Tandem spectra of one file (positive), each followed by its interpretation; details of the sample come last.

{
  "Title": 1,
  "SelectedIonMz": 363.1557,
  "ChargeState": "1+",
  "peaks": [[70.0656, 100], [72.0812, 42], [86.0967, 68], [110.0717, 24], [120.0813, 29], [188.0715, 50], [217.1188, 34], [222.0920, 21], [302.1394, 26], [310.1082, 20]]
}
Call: Tentative composition C18H23N2O6+. Retention 1.7 min.
Peak formulas, by exact mass: 310.1082 = C18H16NO4+ | 302.1394 = C17H20NO4+ | 222.0920 = C15H12NO+ | 217.1188 = C9H17N2O4+ | 188.0715 = C11H10NO2+ | 120.0813 = C8H10N+ | 86.0967 = C5H12N+ | 72.0812 = C4H10N+ | 70.0656 = C4H8N+

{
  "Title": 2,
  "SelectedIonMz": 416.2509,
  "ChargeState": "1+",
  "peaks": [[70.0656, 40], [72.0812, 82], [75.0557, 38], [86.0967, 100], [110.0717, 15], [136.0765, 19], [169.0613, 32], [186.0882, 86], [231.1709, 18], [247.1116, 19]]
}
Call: Ion C18H34N5O6+, likely [M+H]+ of C18H33N5O6; structure open. Retention 1.8 min.
Peak formulas, by exact mass: 231.1709 = C11H23N2O3+ | 186.0882 = C7H12N3O3+ | 169.0613 = C7H9N2O3+ | 136.0765 = C8H10NO+ | 110.0717 = C5H8N3+ | 86.0967 = C5H12N+ | 75.0557 = C2H7N2O+ | 72.0812 = C4H10N+ | 70.0656 = C4H8N+

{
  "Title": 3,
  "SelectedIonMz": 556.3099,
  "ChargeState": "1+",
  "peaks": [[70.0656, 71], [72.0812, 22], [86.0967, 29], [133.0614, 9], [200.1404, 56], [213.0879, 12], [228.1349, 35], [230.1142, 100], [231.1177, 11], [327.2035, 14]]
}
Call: Ion C24H42N7O8+, likely [M+H]+ of C24H41N7O8; structure open. Retention 1.8 min.
Peak formulas, by exact mass: 230.1142 = C9H16N3O4+ | 228.1349 = C10H18N3O3+ | 213.0879 = C9H13N2O4+ | 200.1404 = C9H18N3O2+ | 133.0614 = C4H9N2O3+ | 86.0967 = C5H12N+ | 72.0812 = C4H10N+ | 70.0656 = C4H8N+
Possible structures for C24H41N7O8 [M+H]+ (probability): CCC(C)C(NC(=O)C(N)CC(N)=O)C(=O)NC(C(=O)N1CCCC1C(=O)NC(CC(N)=O)C(=O)O)C(C)C (in silico), p=0.12 | CC(C)CC(NC(=O)C(N)CC(N)=O)C(=O)NC(C(=O)N1CCCC1C(=O)NC(CC(N)=O)C(=O)O)C(C)C (in silico), p=0.03 | other, p=0.85

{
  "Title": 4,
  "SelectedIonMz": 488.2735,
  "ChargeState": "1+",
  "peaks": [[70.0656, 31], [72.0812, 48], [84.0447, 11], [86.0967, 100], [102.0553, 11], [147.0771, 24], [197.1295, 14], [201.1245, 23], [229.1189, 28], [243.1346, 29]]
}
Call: Ion C21H38N5O8+, likely [M+H]+ of C21H37N5O8; structure open. Retention 1.8 min.
Peak formulas, by exact mass: 243.1346 = C11H19N2O4+ | 229.1189 = C10H17N2O4+ | 201.1245 = C9H17N2O3+ | 197.1295 = C10H17N2O2+ | 147.0771 = C5H11N2O3+ | 102.0553 = C4H8NO2+ | 86.0967 = C5H12N+ | 84.0447 = C4H6NO+ | 72.0812 = C4H10N+ | 70.0656 = C4H8N+

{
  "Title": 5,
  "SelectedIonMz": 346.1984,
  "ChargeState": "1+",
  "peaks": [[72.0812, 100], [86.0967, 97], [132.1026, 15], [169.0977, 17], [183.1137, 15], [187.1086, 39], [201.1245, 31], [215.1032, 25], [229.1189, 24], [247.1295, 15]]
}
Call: Ion C15H28N3O6+, likely [M+H]+ of C15H27N3O6; structure open. Retention 1.9 min.
Peak formulas, by exact mass: 247.1295 = C10H19N2O5+ | 229.1189 = C10H17N2O4+ | 215.1032 = C9H15N2O4+ | 201.1245 = C9H17N2O3+ | 187.1086 = C8H15N2O3+ | 183.1137 = C9H15N2O2+ | 169.0977 = C8H13N2O2+ | 132.1026 = C6H14NO2+ | 86.0967 = C5H12N+ | 72.0812 = C4H10N+
Possible structures for C15H27N3O6 [M+H]+ (probability): Val-Asp-Ile, CCC(C)C(NC(=O)C(CC(=O)O)NC(=O)C(N)C(C)C)C(=O)O, p=0.09 | Val-Asp-Leu, CC(C)CC(NC(=O)C(CC(=O)O)NC(=O)C(N)C(C)C)C(=O)O, p=0.07 | other, p=0.84

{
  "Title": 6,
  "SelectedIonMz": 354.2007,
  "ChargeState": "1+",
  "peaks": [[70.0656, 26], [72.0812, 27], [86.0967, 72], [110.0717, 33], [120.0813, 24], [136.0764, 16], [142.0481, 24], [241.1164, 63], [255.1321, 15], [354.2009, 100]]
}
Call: Ion C15H29N3NaO5+, likely [M+Na]+ of C15H29N3O5; structure open. Retention 1.9 min.
Peak formulas, by exact mass: 354.2009 = C15H29N3NaO5+ (precursor) | 255.1321 = C10H20N2NaO4+ | 241.1164 = C9H18N2NaO4+ | 142.0481 = C4H9NNaO3+ | 136.0764 = C8H10NO+ | 120.0813 = C8H10N+ | 110.0717 = C5H8N3+ | 86.0967 = C5H12N+ | 72.0812 = C4H10N+ | 70.0656 = C4H8N+

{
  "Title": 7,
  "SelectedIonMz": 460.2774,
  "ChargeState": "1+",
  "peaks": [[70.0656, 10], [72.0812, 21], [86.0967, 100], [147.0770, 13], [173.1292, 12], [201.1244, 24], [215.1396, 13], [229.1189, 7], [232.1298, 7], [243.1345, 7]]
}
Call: Ion C20H38N5O7+, likely [M+H]+ of C20H37N5O7; structure open. Retention 1.9 min.
Peak formulas, by exact mass: 243.1345 = C11H19N2O4+ | 232.1298 = C9H18N3O4+ | 229.1189 = C10H17N2O4+ | 215.1396 = C10H19N2O3+ | 201.1244 = C9H17N2O3+ | 173.1292 = C8H17N2O2+ | 147.0770 = C5H11N2O3+ | 86.0967 = C5H12N+ | 72.0812 = C4H10N+ | 70.0656 = C4H8N+

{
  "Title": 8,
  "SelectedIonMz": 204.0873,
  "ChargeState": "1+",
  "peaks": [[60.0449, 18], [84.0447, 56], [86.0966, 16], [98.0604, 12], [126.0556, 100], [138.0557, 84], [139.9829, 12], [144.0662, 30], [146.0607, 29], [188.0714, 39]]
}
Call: The ion is C8H14NO5+. Retention 1.9 min.
Peak formulas, by exact mass: 144.0662 = C6H10NO3+ | 138.0557 = C7H8NO2+ | 126.0556 = C6H8NO2+ | 98.0604 = C5H8NO+ | 86.0966 = C5H12N+ | 84.0447 = C4H6NO+ | 60.0449 = C2H6NO+

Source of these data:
Organism: Mus musculus
Instrument: Q Exactive
Study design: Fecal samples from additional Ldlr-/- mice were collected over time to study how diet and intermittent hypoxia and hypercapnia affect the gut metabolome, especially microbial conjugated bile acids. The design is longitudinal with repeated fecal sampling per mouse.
This injection: material: feces
Title: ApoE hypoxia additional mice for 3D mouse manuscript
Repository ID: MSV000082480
